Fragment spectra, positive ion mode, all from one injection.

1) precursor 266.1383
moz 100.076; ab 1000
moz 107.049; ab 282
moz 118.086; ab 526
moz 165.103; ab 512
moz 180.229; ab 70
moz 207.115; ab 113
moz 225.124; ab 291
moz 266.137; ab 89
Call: Composition C14H20NO4+; not identified further. Elutes at 2.8 min.
Annotated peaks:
- 266.137 precursor
- 118.086 C5H12NO2+ (loss of C9H8O2)
- 107.049 C7H7O+ (loss of C7H13NO3)
- 100.076 C5H10NO+ (loss of C9H10O3)

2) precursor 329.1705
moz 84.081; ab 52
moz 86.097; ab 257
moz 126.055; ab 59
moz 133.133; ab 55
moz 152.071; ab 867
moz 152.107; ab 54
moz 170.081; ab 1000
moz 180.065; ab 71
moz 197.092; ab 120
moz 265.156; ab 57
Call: Ion C15H25N2O6+, likely [M+H]+ of C15H24N2O6; structure open. Likely class: Carboxylic acids and derivatives. Elutes at 2.9 min.
Annotated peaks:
- 197.092 C9H13N2O3+ (loss of C6H12O3)
- 180.065 C9H10NO3+ (loss of C6H15NO3)
- 170.081 C8H12NO3+ (loss of C7H13NO3)
- 152.107 C9H14NO+ (loss of C6H11NO5)
- 152.071 C8H10NO2+ (loss of C7H15NO4)
- 133.133 C6H17N2O+ (loss of C9H8O5)
- 126.055 C6H8NO2+
- 86.097 C5H12N+
- 84.081 C5H10N+

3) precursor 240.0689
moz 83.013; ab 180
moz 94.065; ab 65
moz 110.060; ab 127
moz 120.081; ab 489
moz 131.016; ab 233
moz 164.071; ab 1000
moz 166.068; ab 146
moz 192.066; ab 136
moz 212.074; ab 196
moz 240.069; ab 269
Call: Best ion formula, uncertain: C11H14NO3S+. Elutes at 3.0 min.
Ranked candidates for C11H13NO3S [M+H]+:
- CSCCC1C(=O)OCc2ccc(C=O)n21 (0.10)
- not listed (0.90)
Annotated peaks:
- 240.069 precursor
- 212.074 C10H14NO2S+ (loss of CO)
- 192.066 C10H10NO3+ (loss of CH4S)
- 166.068 C9H12NS+ (loss of C2H2O3)
- 164.071 C9H10NO2+ (loss of C2H4OS)
- 131.016 C5H7O2S+ (loss of C6H7NO)
- 120.081 C8H10N+ (loss of C3H4O3S)
- 110.060 C6H8NO+ (loss of C5H6O2S)
- 94.065 C6H8N+ (loss of C5H6O3S)
- 83.013 C4H3O2+ (loss of C7H11NOS)

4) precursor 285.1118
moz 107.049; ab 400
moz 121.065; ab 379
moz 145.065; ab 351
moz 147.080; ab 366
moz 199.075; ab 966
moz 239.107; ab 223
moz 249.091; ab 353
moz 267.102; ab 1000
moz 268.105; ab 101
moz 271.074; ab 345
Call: Ion C17H17O4+, likely [M+H]+ of C17H16O4; structure open. Elutes at 3.1 min.
Annotated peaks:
- 267.102 C17H15O3+ (loss of H2O)
- 249.091 C17H13O2+ (loss of 2 H2O)
- 239.107 C16H15O2+ (loss of CH2O2)
- 199.075 C13H11O2+ (loss of C4H6O2)
- 147.080 C10H11O+ (loss of C7H6O3)
- 145.065 C10H9O+ (loss of C7H8O3)
- 121.065 C8H9O+ (loss of C9H8O3)
- 107.049 C7H7O+ (loss of C10H10O3)

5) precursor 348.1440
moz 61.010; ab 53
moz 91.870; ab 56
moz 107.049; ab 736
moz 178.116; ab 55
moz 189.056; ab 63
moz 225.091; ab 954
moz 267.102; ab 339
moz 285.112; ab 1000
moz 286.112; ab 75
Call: Composition C18H22NO6+; not identified further. Elutes at 3.3 min.
Annotated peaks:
- 285.112 C17H17O4+ (loss of CH5NO2)
- 267.102 C17H15O3+ (loss of CH7NO3)
- 225.091 C15H13O2+ (loss of C3H9NO4)
- 107.049 C7H7O+

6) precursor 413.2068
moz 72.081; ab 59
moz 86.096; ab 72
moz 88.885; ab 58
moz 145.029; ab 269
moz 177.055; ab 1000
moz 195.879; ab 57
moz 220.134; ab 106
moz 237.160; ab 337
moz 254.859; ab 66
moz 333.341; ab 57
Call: Ion C23H29N2O5+, likely [M+H]+ of C23H28N2O5; structure open. Elutes at 3.6 min.
Ranked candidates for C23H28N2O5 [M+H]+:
- COc1cc(C=CC(=O)NCCCCNC(=O)CCc2ccc(O)cc2)ccc1O (in silico) (0.16)
- COc1cc(C=CC(=O)N(CCCCN)C(=O)CCc2ccc(O)cc2)ccc1O (in silico) (0.04)
- not listed (0.80)
Annotated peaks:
- 237.160 C13H21N2O2+ (loss of C10H8O3)
- 220.134 C13H18NO2+ (loss of C10H11NO3)
- 177.055 C10H9O3+
- 145.029 C9H5O2+
- 86.096 C5H12N+
- 72.081 C4H10N+

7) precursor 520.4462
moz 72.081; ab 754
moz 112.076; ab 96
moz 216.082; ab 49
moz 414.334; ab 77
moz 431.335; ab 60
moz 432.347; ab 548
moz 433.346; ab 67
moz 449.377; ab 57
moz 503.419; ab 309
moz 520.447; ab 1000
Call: Ion C31H58N3O3+, likely [M+H]+ of C31H57N3O3; structure open. Elutes at 3.7 min.
Ranked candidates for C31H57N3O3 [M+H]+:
- CC(CCC(=O)NCCCNCCCCN)C1CCC2C3CC(O)C4CC(O)CCC4(C)C3CCC12C (in silico) (0.13)
- CC(CCC(=O)NCCCCNCCCN)C1CCC2C3CCC4CC(O)CCC4(C)C3CC(O)C12C (in silico) (0.06)
- CC(CCC(=O)NCCCNCCCCN)C1CCC2C3C(O)CC4CC(O)CCC4(C)C3CCC12C (in silico) (0.03)
- not listed (0.78)
Annotated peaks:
- 520.447 precursor
- 503.419 C31H55N2O3+ (loss of NH3)
- 432.347 C27H46NO3+ (loss of C4H12N2)
- 112.076 C6H10NO+
- 72.081 C4H10N+

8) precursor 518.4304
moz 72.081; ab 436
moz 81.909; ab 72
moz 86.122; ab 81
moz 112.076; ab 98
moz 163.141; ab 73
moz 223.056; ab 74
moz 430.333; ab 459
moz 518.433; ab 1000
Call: Ion C31H56N3O3+, likely [M+H]+ of C31H55N3O3; structure open. Likely class: Steroids and steroid derivatives. Elutes at 3.7 min.
Annotated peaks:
- 518.433 precursor
- 430.333 C27H44NO3+ (loss of C4H12N2)
- 112.076 C6H10NO+
- 72.081 C4H10N+

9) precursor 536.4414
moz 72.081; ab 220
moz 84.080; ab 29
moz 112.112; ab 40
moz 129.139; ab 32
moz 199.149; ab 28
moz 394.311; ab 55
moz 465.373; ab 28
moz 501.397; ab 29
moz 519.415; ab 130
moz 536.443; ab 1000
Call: Composition C31H58N3O4+; not identified further. Elutes at 3.7 min.
Annotated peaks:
- 536.443 precursor
- 519.415 C31H55N2O4+ (loss of NH3)
- 199.149 C15H19+
- 129.139 C7H17N2+
- 112.112 C7H14N+
- 84.080 C5H10N+
- 72.081 C4H10N+

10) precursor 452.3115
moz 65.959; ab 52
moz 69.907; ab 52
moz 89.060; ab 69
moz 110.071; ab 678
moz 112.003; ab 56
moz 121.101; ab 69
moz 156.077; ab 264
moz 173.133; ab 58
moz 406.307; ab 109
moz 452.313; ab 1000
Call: Ion C24H42N3O5+, likely [M+H]+ of C24H41N3O5; structure open. Elutes at 4.0 min.
Ranked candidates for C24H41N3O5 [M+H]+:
- O=C(O)CCCCCCCCCCCCCCCCC(=O)NC(Cc1cnc[nH]1)C(=O)O (in silico) (0.12)
- O=C(CCCCCCCC1OC1CCCCCCCCO)NC(Cc1cnc[nH]1)C(=O)O (in silico) (0.07)
- not listed (0.81)
Annotated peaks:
- 452.313 precursor
- 406.307 C23H40N3O3+ (loss of CH2O2)
- 173.133 C13H17+
- 156.077 C6H10N3O2+
- 121.101 C9H13+
- 112.003 C4H2NO3+
- 110.071 C5H8N3+

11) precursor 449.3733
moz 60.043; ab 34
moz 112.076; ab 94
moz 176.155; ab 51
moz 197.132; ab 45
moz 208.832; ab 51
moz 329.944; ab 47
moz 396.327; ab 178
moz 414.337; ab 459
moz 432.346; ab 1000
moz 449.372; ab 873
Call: Ion C27H49N2O3+, likely [M+H]+ of C27H48N2O3; structure open. Likely class: Steroids and steroid derivatives. Elutes at 4.0 min.
Annotated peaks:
- 449.372 precursor
- 432.346 C27H46NO3+ (loss of NH3)
- 414.337 C27H44NO2+ (loss of H2O + NH3)
- 396.327 C27H42NO+ (loss of 2 H2O + NH3)
- 197.132 C15H17+
- 112.076 C6H10NO+

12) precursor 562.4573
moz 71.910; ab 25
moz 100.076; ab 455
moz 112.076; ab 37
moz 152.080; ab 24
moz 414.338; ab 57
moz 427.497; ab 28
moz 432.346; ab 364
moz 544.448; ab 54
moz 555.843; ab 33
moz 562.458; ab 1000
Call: [M+H]+ of C33H59N3O4: N-acetyl-spermidine-CDCA, CC(=O)NCCCCNCCCNC(=O)CCC(C)C1CCC2C3C(O)CC4CC(O)CCC4(C)C3CCC12C, or an isomer much like it. Likely class: Steroids and steroid derivatives. Elutes at 4.1 min.
Ranked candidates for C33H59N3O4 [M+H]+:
- CC(=O)NCCCCNCCCNC(=O)CCC(C)C1CCC2C3CC(O)C4CC(O)CCC4(C)C3CCC12C (0.19)
- CC(=O)NCCCCNCCCNC(=O)CCC(C)C1CCC2C3CCC4CC(O)CCC4(C)C3CC(O)C12C (0.16)
- N-acetyl-spermidine-CDCA, CC(=O)NCCCCNCCCNC(=O)CCC(C)C1CCC2C3C(O)CC4CC(O)CCC4(C)C3CCC12C (0.09)
- not listed (0.56)
Annotated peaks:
- 562.458 precursor
- 544.448 C33H58N3O3+ (loss of H2O)
- 432.346 C27H46NO3+ (loss of C6H14N2O)
- 414.338 C27H44NO2+ (loss of C6H16N2O2)
- 112.076 C6H10NO+
- 100.076 C5H10NO+

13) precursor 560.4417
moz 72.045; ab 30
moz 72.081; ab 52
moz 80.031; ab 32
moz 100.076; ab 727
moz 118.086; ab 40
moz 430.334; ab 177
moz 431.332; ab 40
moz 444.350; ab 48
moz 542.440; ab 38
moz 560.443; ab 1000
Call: Ion C33H58N3O4+, likely [M+H]+ of C33H57N3O4; structure open. Likely class: Steroids and steroid derivatives. Elutes at 4.1 min.
Ranked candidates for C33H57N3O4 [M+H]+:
- CC(=O)NCCCCNCCCNC(=O)CCC(C)C1CCC2C3C(=O)CC4CC(O)CCC4(C)C3CCC12C (in silico) (0.08)
- CC(=O)NCCCCNCCCNC(=O)CCC(C)C1CCC2C3CCC4CC(O)CCC4(C)C3CC(=O)C12C (in silico) (0.05)
- CC(=O)NCCCNCCCCNC(=O)CCC(C)C1CCC2C3C(=O)CC4CC(O)CCC4(C)C3CCC12C (in silico) (0.04)
- not listed (0.83)
Annotated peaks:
- 560.443 precursor
- 431.332 C31H43O+ (loss of C2H15N3O3)
- 118.086 C5H12NO2+
- 100.076 C5H10NO+
- 72.081 C4H10N+
- 72.045 C3H6NO+

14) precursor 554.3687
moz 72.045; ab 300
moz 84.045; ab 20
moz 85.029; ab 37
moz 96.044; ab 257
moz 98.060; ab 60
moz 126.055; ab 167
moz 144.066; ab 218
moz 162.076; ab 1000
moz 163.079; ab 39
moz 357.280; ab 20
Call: Composition C30H52NO8+; not identified further. Likely class: Steroids and steroid derivatives. Elutes at 4.1 min.
Annotated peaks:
- 162.076 C6H12NO4+
- 144.066 C6H10NO3+
- 126.055 C6H8NO2+
- 98.060 C5H8NO+
- 96.044 C5H6NO+
- 72.045 C3H6NO+

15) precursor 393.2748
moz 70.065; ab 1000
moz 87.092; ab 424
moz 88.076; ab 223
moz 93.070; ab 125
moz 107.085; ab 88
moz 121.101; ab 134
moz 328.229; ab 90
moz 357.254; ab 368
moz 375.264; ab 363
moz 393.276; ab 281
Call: Ion C22H37N2O4+, likely [M+H]+ of C22H36N2O4; structure open. Elutes at 4.2 min.
Annotated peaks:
- 393.276 precursor
- 375.264 C22H35N2O3+ (loss of H2O)
- 357.254 C22H33N2O2+ (loss of 2 H2O)
- 328.229 C21H30NO2+ (loss of CH7NO2)
- 121.101 C9H13+
- 107.085 C8H11+
- 93.070 C7H9+
- 88.076 C4H10NO+
- 87.092 C4H11N2+
- 70.065 C4H8N+

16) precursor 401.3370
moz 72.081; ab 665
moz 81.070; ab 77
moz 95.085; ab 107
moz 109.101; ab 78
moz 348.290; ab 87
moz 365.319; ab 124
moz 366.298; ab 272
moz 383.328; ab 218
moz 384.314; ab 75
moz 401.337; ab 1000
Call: Ion C22H45N2O4+, likely [M+H]+ of C22H44N2O4; structure open. Elutes at 4.2 min.
Annotated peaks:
- 401.337 precursor
- 383.328 C22H43N2O3+ (loss of H2O)
- 348.290 C22H38NO2+ (loss of 2 H2O + NH3)
- 109.101 C8H13+
- 95.085 C7H11+
- 81.070 C6H9+
- 72.081 C4H10N+

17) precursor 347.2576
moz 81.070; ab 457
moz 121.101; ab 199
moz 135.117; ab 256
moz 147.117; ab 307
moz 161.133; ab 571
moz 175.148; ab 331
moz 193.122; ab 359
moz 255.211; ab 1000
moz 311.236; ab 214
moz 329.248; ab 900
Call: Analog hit: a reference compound | CC(C(O)CC(=O)O)C1CCC2C3C(O)CC4CC(O)CCC4(C)C3CCC12C | [M+H-2H2O]+ | delta -26.0157 | -C2H2. That gives C22H35O3+. The formula is firmer than the structure. Elutes at 4.6 min.
Annotated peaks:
- 329.248 C22H33O2+ (loss of H2O)
- 311.236 C22H31O+ (loss of 2 H2O)
- 255.211 C19H27+ (loss of C3H8O3)
- 193.122 C12H17O2+ (loss of C10H18O)
- 175.148 C13H19+ (loss of C9H16O3)
- 161.133 C12H17+ (loss of C10H18O3)
- 147.117 C11H15+
- 135.117 C10H15+
- 121.101 C9H13+
- 81.070 C6H9+

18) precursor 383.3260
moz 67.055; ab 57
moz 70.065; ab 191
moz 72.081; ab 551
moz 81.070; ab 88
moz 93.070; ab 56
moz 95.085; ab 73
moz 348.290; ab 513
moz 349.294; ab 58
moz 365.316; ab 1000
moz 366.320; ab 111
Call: Ion C22H43N2O3+, likely [M+H]+ of C22H42N2O3; structure open. Elutes at 4.6 min.
Annotated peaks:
- 365.316 C22H41N2O2+ (loss of H2O)
- 348.290 C22H38NO2+ (loss of H2O + NH3)
- 95.085 C7H11+
- 93.070 C7H9+
- 81.070 C6H9+
- 72.081 C4H10N+
- 70.065 C4H8N+
- 67.055 C5H7+

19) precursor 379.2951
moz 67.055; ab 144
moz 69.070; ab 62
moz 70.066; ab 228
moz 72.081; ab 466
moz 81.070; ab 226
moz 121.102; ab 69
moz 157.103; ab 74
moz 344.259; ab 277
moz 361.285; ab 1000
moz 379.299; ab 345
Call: Ion C22H39N2O3+, likely [M+H]+ of C22H38N2O3; structure open. Elutes at 4.7 min.
Annotated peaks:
- 379.299 precursor
- 361.285 C22H37N2O2+ (loss of H2O)
- 344.259 C22H34NO2+ (loss of H2O + NH3)
- 121.102 C9H13+
- 81.070 C6H9+
- 72.081 C4H10N+
- 70.066 C4H8N+
- 69.070 C5H9+
- 67.055 C5H7+

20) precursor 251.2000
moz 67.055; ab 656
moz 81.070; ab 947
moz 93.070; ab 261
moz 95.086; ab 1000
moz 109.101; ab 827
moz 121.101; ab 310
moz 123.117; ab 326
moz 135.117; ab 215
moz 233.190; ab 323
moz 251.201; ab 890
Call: Composition C16H27O2+; not identified further. Likely class: Fatty Acyls. Elutes at 4.7 min.
Annotated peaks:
- 251.201 precursor
- 233.190 C16H25O+ (loss of H2O)
- 135.117 C10H15+ (loss of C6H12O2)
- 123.117 C9H15+ (loss of C7H12O2)
- 121.101 C9H13+ (loss of C7H14O2)
- 109.101 C8H13+ (loss of C8H14O2)
- 95.086 C7H11+ (loss of C9H16O2)
- 93.070 C7H9+ (loss of C9H18O2)
- 81.070 C6H9+ (loss of C10H18O2)
- 67.055 C5H7+ (loss of C11H20O2)

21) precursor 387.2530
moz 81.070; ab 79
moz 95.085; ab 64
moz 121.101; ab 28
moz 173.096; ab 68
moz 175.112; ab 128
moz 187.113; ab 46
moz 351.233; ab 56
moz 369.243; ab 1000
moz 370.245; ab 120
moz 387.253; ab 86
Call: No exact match. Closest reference: 12-Ketolithocholic acid, CC(CCC(=O)O)C1CCC2C3CCC4CC(O)CCC4(C)C3CC(=O)C12C ([M+H-H2O]+ 373.2737), shifted by +13.9793 (+O -H2). Ion formula C24H35O4+. The link is tentative. Elutes at 4.8 min.
Annotated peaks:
- 387.253 precursor
- 369.243 C24H33O3+ (loss of H2O)
- 351.233 C24H31O2+ (loss of 2 H2O)
- 175.112 C12H15O+
- 173.096 C12H13O+
- 121.101 C9H13+
- 95.085 C7H11+
- 81.070 C6H9+

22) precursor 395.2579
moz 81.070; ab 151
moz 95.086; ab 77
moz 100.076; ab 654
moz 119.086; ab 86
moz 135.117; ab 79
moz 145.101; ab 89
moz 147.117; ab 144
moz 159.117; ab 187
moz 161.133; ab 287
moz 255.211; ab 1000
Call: Composition C26H35O3+; not identified further. This ion alone may not settle the call. Elutes at 4.9 min.
Annotated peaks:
- 255.211 C19H27+ (loss of C7H8O3)
- 161.133 C12H17+
- 159.117 C12H15+
- 147.117 C11H15+
- 145.101 C11H13+
- 135.117 C10H15+
- 119.086 C9H11+
- 95.086 C7H11+
- 81.070 C6H9+

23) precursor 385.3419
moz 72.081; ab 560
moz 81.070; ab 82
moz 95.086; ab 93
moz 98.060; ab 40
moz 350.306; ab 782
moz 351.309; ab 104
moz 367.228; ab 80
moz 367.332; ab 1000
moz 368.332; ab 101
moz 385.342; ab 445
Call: Ion C22H45N2O3+, likely [M+H]+ of C22H44N2O3; structure open. Elutes at 4.9 min.
Annotated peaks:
- 385.342 precursor
- 367.332 C22H43N2O2+ (loss of H2O)
- 350.306 C22H40NO2+ (loss of H2O + NH3)
- 95.086 C7H11+
- 81.070 C6H9+
- 72.081 C4H10N+

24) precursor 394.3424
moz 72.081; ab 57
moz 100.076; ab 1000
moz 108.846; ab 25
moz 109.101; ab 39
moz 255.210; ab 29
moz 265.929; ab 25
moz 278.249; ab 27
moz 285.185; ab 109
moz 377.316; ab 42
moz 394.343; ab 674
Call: Ion C23H44N3O2+, likely [M+H]+ of C23H43N3O2; structure open. Elutes at 4.9 min.
Ranked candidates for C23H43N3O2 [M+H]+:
- CCCCCC=CCC=CCCCC(=O)NCCCCNCCCNC(C)=O (in silico) (0.15)
- not listed (0.85)
Annotated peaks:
- 394.343 precursor
- 377.316 C23H41N2O2+ (loss of NH3)
- 100.076 C5H10NO+
- 72.081 C4H10N+

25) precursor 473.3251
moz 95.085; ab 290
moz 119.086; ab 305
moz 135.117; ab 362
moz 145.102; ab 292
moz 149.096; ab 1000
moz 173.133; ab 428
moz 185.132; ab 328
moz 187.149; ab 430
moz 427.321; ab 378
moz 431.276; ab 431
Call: Ion C29H45O5+, likely [M+H]+ of C29H44O5; structure open. Elutes at 4.9 min.
Annotated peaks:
- 427.321 C28H43O3+ (loss of CH2O2)
- 187.149 C14H19+
- 185.132 C14H17+
- 173.133 C13H17+
- 149.096 C10H13O+
- 145.102 C11H13+
- 135.117 C10H15+
- 119.086 C9H11+
- 95.085 C7H11+

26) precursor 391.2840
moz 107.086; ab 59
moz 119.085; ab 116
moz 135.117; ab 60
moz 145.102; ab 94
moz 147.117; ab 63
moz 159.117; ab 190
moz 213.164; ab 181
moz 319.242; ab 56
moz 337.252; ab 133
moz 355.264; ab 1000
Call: Putatively cholic acid (C24H40O5, [M+H-H2O]+): CC(CCC(=O)O)C1CCC2C3C(O)CC4CC(O)CCC4(C)C3CC(O)C12C. Elutes at 5.0 min.
Annotated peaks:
- 355.264 C24H35O2+ (loss of 2 H2O)
- 337.252 C24H33O+ (loss of 3 H2O)
- 319.242 C24H31+ (loss of H8O4)
- 213.164 C16H21+ (loss of C8H18O4)
- 159.117 C12H15+
- 147.117 C11H15+
- 145.102 C11H13+
- 135.117 C10H15+
- 119.085 C9H11+
- 107.086 C8H11+

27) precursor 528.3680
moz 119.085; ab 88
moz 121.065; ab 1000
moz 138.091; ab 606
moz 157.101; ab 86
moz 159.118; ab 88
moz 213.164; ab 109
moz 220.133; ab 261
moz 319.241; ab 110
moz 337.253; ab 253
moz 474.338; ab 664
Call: Ion C32H50NO5+, likely [M+H]+ of C32H49NO5; structure open. Likely class: Steroids and steroid derivatives. Elutes at 5.1 min.
Ranked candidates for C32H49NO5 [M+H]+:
- CC(CCC(=O)NCCc1ccc(O)cc1)C1CCC2C3C(O)C(O)C4CC(O)CCC4(C)C3CCC12C (in silico) (0.21)
- not listed (0.79)
Annotated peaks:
- 474.338 C32H44NO2+ (loss of 3 H2O)
- 337.253 C24H33O+ (loss of C8H17NO4)
- 319.241 C24H31+
- 220.133 C13H18NO2+
- 213.164 C16H21+
- 159.118 C12H15+
- 157.101 C12H13+
- 138.091 C8H12NO+
- 121.065 C8H9O+
- 119.085 C9H11+

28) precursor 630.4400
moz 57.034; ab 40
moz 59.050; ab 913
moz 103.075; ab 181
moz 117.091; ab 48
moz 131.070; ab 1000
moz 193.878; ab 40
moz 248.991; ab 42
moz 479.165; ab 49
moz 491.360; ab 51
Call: Ion C30H64NO12+, likely [M+NH4]+ of C30H60O12; structure open. Elutes at 5.3 min.
Ranked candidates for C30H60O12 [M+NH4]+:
- CC(O)COC(C)COC(C)COC(C)COC(C)COC(C)COC(C)COC(C)COC(C)COC(C)C(=O)O (in silico) (0.11)
- CC(O)COC(C)COC(C)COC(C)COC(C)COC(C)COC(C)COC(C)COC(C)COCCC(=O)O (0.04)
- not listed (0.85)
Annotated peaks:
- 131.070 C6H11O3+
- 117.091 C6H13O2+
- 103.075 C5H11O2+
- 59.050 C3H7O+

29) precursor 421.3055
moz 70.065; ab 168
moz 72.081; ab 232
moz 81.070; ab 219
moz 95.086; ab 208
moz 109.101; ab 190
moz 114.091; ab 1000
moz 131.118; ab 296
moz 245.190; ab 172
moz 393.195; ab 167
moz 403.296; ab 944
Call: Ion C24H41N2O4+, likely [M+H]+ of C24H40N2O4; structure open. Elutes at 5.4 min.
Annotated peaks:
- 403.296 C24H39N2O3+ (loss of H2O)
- 245.190 C17H25O+ (loss of C7H16N2O3)
- 131.118 C6H15N2O+
- 114.091 C6H12NO+
- 109.101 C8H13+
- 95.086 C7H11+
- 81.070 C6H9+
- 72.081 C4H10N+
- 70.065 C4H8N+

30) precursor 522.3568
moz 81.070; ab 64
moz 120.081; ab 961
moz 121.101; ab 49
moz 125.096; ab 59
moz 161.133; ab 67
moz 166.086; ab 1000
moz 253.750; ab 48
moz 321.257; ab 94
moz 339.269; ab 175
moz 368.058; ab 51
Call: Composition C33H48NO4+; not identified further. Likely class: Steroids and steroid derivatives. Elutes at 5.4 min.
Annotated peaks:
- 339.269 C24H35O+ (loss of C9H13NO3)
- 321.257 C24H33+
- 166.086 C9H12NO2+
- 161.133 C12H17+
- 125.096 C8H13O+
- 121.101 C9H13+
- 120.081 C8H10N+
- 81.070 C6H9+

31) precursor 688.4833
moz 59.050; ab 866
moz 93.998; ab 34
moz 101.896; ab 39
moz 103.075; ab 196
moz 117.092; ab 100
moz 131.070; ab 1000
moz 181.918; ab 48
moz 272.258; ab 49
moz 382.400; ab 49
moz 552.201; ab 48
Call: Ion C33H70NO13+, likely [M+NH4]+ of C33H66O13; structure open. Likely class: Organooxygen compounds. Elutes at 5.6 min.
Ranked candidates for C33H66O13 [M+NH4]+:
- CC(O)COC(C)COC(C)COC(C)COC(C)COC(C)COC(C)COC(C)COC(C)COC(C)COC(C)C(=O)O (in silico) (0.10)
- CC(O)COC(C)COC(C)COC(C)COC(C)COC(C)COC(C)COC(C)COC(C)COC(C)COCCC(=O)O (0.08)
- not listed (0.82)
Annotated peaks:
- 272.258 C16H34NO2+
- 131.070 C6H11O3+
- 117.092 C6H13O2+
- 103.075 C5H11O2+
- 59.050 C3H7O+

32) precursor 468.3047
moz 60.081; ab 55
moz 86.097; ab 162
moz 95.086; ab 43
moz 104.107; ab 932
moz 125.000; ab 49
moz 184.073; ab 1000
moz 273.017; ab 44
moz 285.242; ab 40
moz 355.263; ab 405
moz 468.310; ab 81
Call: Composition C22H47NO7P+; not identified further. Elutes at 5.6 min.
Annotated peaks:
- 468.310 precursor
- 184.073 C5H15NO4P+
- 125.000 C2H6O4P+
- 104.107 C5H14NO+
- 95.086 C7H11+
- 86.097 C5H12N+
- 60.081 C3H10N+

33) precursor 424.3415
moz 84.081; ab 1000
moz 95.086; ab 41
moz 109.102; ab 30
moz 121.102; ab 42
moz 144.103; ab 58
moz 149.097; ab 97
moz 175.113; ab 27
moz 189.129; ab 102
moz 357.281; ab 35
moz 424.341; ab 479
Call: Precursor ion composition C25H46NO4+; no structure assigned. Elutes at 5.7 min.
Annotated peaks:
- 424.341 precursor
- 149.097 C10H13O+
- 144.103 C7H14NO2+
- 121.102 C9H13+
- 95.086 C7H11+
- 84.081 C5H10N+

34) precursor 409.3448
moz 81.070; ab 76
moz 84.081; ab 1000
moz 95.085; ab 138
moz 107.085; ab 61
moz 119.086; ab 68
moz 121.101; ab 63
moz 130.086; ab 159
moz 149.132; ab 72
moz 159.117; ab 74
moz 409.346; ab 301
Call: Ion C24H45N2O3+, likely [M+H]+ of C24H44N2O3; structure open. Likely class: Carboxylic acids and derivatives. Elutes at 5.9 min.
Annotated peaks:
- 409.346 precursor
- 159.117 C12H15+
- 149.132 C11H17+
- 130.086 C6H12NO2+
- 121.101 C9H13+
- 119.086 C9H11+
- 107.085 C8H11+
- 95.085 C7H11+
- 84.081 C5H10N+
- 81.070 C6H9+

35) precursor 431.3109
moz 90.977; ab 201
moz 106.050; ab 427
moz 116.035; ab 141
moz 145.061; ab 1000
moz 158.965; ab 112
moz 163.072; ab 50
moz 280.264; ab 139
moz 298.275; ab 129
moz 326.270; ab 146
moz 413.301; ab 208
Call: Ion C22H43N2O6+, likely [M+H]+ of C22H42N2O6; structure open. Elutes at 6.3 min.
Ranked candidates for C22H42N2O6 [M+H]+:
- N-3-hydroxy-13-methyl-hexadecanoyl glycyl-serine, CC(C)CCCCCCCCCCCC(O)CC(=O)NCC(=O)NC(CO)C(=O)O (0.30)
- CCCCCCCCCCCCCCC(O)CC(=O)NCC(=O)NC(CO)C(=O)O (in silico) (0.03)
- CCCC(C)CCCCCCCCCC(O)CC(=O)NCC(=O)NC(CO)C(=O)O (0.03)
- not listed (0.64)
Annotated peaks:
- 413.301 C22H41N2O5+ (loss of H2O)
- 326.270 C19H36NO3+ (loss of C3H7NO3)
- 298.275 C18H36NO2+ (loss of C4H7NO4)
- 280.264 C18H34NO+ (loss of C4H9NO5)
- 163.072 C5H11N2O4+
- 145.061 C5H9N2O3+
- 116.035 C4H6NO3+
- 106.050 C3H8NO3+

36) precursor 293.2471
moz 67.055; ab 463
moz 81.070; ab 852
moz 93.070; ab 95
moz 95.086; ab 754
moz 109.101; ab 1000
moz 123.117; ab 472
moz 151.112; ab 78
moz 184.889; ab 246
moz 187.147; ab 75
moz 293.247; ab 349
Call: Composition C19H33O2+; not identified further. Likely class: Fatty Acyls. Elutes at 7.2 min.
Annotated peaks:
- 293.247 precursor
- 151.112 C10H15O+ (loss of C9H18O)
- 123.117 C9H15+ (loss of C10H18O2)
- 109.101 C8H13+ (loss of C11H20O2)
- 95.086 C7H11+ (loss of C12H22O2)
- 93.070 C7H9+
- 81.070 C6H9+
- 67.055 C5H7+

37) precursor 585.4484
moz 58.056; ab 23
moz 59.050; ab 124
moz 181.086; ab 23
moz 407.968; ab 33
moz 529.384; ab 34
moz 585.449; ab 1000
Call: Ion C35H62NaO5+, likely [M+Na]+ of C35H62O5; structure open. This ion alone may not settle the call. Elutes at 10.4 min.
Annotated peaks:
- 585.449 precursor
- 181.086 C10H13O3+
- 59.050 C3H7O+

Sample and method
Sample origin: Rattus norvegicus
MS platform: Q Exactive
Preparation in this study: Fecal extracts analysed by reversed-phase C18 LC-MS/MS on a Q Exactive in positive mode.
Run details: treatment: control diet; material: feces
Data set: ONR Primary - Rat - fecal
